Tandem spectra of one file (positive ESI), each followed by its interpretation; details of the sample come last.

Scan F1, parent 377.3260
83.0859 , 2 / 85.1018 , 14 <C6H13+> / 89.0603 , 100 / 97.1017 , 3 / 107.0708 , 5 <C4H11O3+> / 133.0861 , 36 / 151.0966 , 6 <C6H15O4+> / 177.1122 , 6 / 195.1228 , 20 <C8H19O5+ (loss of C13H26)> / 377.3266 , 6 <C21H45O5+ precursor>
Composition C21H45O5+; not identified further. Class: Organooxygen compounds. Eluted at 11.1 min.

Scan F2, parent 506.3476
83.0862 , 39 <C6H11+> / 109.1017 , 11 <C8H13+> / 123.1176 , 9 <C9H15+> / 133.1010 , 25 <C10H13+> / 137.0964 , 22 <C9H13O+> / 153.0915 , 9 <C9H13O2+> / 177.0913 , 13 <C11H13O2+> / 193.1595 , 10 <C13H21O+> / 205.0861 , 13 <C12H13O3+> / 205.1585 , 9 <C14H21O+> / 233.1538 , 13 <C15H21O2+> / 241.1587 , 13 <C17H21O+> / 251.1641 , 10 <C15H23O3+> / 261.1488 , 14 <C16H21O3+> / 279.1603 , 8 <C16H23O4+> / 305.1755 , 12 <C18H25O4+> / 341.1727 , 8 / 351.1806 , 15 <C19H27O6+ (loss of C10H21N)> / 351.2321 , 11 / 355.2287 , 8 / 359.1864 , 17 / 363.1786 , 9 / 369.2433 , 16 / 387.2527 , 13 / 389.2321 , 26 / 397.2387 , 22 / 401.2336 , 19 / 407.2422 , 17 / 415.2482 , 70 / 419.2414 , 10 / 425.3057 , 21 <C28H41O3+ (loss of CH7NO3)> / 433.2582 , 81 / 443.3160 , 21 <C28H43O4+ (loss of CH5NO2)> / 453.2995 , 31 / 471.3106 , 99 <C29H43O5+ (loss of H2O + NH3)> / 489.3217 , 100 <C29H45O6+ (loss of NH3)>
Ion C29H48NO6+, likely [M+NH4]+ of C29H44O6; structure open. Eluted at 11.1 min.

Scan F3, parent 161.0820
79.0297 , 13 <C4H3N2+ (loss of C4H6N2)> / 81.0454 , 2 / 93.0453 , 21 <C5H5N2+ (loss of C3H4N2)> / 95.0609 , 4 <C5H7N2+ (loss of C3H2N2)> / 96.0451 , 4 / 107.0607 , 4 <C6H7N2+ (loss of C2H2N2)> / 108.0559 , 2 / 111.0556 , 2 / 119.0606 , 4 <C7H7N2+ (loss of CH2N2)> / 120.0559 , 77 <C6H6N3+ (loss of C2H3N)> / 121.0638 , 87 <C6H7N3+•> / 134.0715 , 14 <C7H8N3+ (loss of HCN)> / 138.0663 , 18 / 139.0696 , 2 / 161.0824 , 100 <C8H9N4+ precursor>
Composition C8H9N4+; not identified further. Eluted at 11.1 min.

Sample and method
Source given for the study: environmental samples
Acquired on: Q Exactive
Preparation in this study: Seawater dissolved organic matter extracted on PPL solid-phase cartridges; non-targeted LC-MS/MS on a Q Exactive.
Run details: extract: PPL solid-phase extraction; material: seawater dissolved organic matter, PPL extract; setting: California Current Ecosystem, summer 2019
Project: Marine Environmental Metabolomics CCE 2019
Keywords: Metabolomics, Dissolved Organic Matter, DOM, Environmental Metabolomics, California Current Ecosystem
